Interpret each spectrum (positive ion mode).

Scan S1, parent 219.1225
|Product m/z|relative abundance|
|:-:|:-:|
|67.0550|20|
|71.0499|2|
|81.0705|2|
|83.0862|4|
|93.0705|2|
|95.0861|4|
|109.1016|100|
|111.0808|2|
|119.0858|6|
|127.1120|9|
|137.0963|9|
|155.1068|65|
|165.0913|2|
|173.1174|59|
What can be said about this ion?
Ion C10H19O5+, likely [M+H]+ of C10H18O5; structure open. Estimated probability 1.00. tR 10.6 min.
Candidates for C10H18O5 [M+H]+, with the chance of each: 2-Hydroxydecanedioic acid, O=C(O)CCCCCCCC(O)C(=O)O (0.44) | none of these (0.56)
Assigned peaks: 173.1174 C9H17O3+ (loss of CH2O2) | 155.1068 C9H15O2+ (loss of CH2O2 + H2O) | 137.0963 C9H13O+ (loss of CH6O4) | 127.1120 C8H15O+ (loss of C2H4O4) | 119.0858 C9H11+ | 109.1016 C8H13+ | 95.0861 C7H11+ | 67.0550 C5H7+

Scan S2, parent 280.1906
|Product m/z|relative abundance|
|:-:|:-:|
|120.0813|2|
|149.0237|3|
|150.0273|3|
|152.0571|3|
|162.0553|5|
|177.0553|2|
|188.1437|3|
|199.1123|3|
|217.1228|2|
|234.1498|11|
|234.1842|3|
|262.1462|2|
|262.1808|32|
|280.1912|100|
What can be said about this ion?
Best ion formula, uncertain: C16H26NO3+. Estimated probability 0.63. tR 10.6 min.
Assigned peaks: 280.1912 C16H26NO3+ (precursor) | 262.1808 C16H24NO2+ (loss of H2O) | 234.1498 C14H20NO2+ (loss of C2H6O) | 217.1228 C14H17O2+ (loss of C2H9NO) | 199.1123 C14H15O+ (loss of C2H11NO2) | 188.1437 C13H18N+ (loss of C3H8O3) | 149.0237 C8H5O3+ | 120.0813 C8H10N+

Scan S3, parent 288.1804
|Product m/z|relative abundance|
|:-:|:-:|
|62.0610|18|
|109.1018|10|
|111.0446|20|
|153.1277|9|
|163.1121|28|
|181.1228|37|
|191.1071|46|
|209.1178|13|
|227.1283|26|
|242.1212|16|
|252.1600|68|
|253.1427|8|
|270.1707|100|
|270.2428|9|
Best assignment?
Ion C14H26NO5+, likely [M+H]+ of C14H25NO5; structure open. Estimated probability 0.96. tR 10.6 min.
Candidates for C14H25NO5 [M+H]+, with the chance of each: O=C(O)CCCCCCCC(=O)CCC(=O)NCCO (0.15) | none of these (0.85)
Assigned peaks: 270.1707 C14H24NO4+ (loss of H2O) | 252.1600 C14H22NO3+ (loss of 2 H2O) | 227.1283 C12H19O4+ (loss of C2H7NO) | 209.1178 C12H17O3+ (loss of C2H9NO2) | 191.1071 C12H15O2+ (loss of C2H11NO3) | 181.1228 C11H17O2+ | 163.1121 C11H15O+ | 153.1277 C10H17O+ | 111.0446 C6H7O2+ | 109.1018 C8H13+ | 62.0610 C2H8NO+

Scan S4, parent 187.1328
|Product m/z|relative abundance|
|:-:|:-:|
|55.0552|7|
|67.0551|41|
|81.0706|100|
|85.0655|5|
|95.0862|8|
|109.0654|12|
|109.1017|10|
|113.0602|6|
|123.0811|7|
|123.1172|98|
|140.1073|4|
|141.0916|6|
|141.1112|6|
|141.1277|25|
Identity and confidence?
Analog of 3-hydroxy-8-undecenoic acid (CCC=CCCCCC(O)CC(=O)O); mass difference -14.0157, -CH2. So [M+H]+ of C10H18O3. Probably one CH2 fewer (demethylated form or lower homolog); the site is not known. The link is tentative. tR 10.6 min.
Assigned peaks: 141.1277 C9H17O+ (loss of CH2O2) | 123.1172 C9H15+ (loss of CH2O2 + H2O) | 123.0811 C8H11O+ (loss of C2H8O2) | 113.0602 C6H9O2+ (loss of C4H10O) | 109.1017 C8H13+ (loss of C2H6O3) | 109.0654 C7H9O+ (loss of C3H10O2) | 95.0862 C7H11+ (loss of C3H8O3) | 85.0655 C5H9O+ | 81.0706 C6H9+ | 67.0551 C5H7+ | 55.0552 C4H7+

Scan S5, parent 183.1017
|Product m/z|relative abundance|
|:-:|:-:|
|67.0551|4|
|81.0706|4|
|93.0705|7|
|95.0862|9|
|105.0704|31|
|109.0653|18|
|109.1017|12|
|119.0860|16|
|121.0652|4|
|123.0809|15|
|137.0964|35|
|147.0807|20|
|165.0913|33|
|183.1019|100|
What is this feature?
Ion C10H15O3+, likely [M+H]+ of C10H14O3; structure open. Estimated probability 0.84. tR 10.6 min.
Assigned peaks: 183.1019 C10H15O3+ (precursor) | 165.0913 C10H13O2+ (loss of H2O) | 147.0807 C10H11O+ (loss of 2 H2O) | 137.0964 C9H13O+ (loss of CH2O2) | 123.0809 C8H11O+ (loss of C2H4O2) | 121.0652 C8H9O+ (loss of C2H6O2) | 119.0860 C9H11+ (loss of CH2O2 + H2O) | 109.1017 C8H13+ (loss of C2H2O3) | 109.0653 C7H9O+ (loss of C3H6O2) | 105.0704 C8H9+ (loss of C2H6O3) | 95.0862 C7H11+ (loss of C3H4O3) | 93.0705 C7H9+ (loss of C3H6O3) | 81.0706 C6H9+ | 67.0551 C5H7+

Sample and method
Species: Mus musculus
Mass spectrometer: Q-Exactive
Preparation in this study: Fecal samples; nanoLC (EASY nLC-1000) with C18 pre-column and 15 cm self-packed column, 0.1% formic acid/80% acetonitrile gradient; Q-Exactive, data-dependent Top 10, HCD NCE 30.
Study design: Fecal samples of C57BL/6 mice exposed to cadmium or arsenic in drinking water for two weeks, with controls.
Material: feces
Medium: drinking water
Method: nanoLC Q-Exactive positive DDA
Time: 2 weeks exposure
Strain: C57BL/6
Dataset: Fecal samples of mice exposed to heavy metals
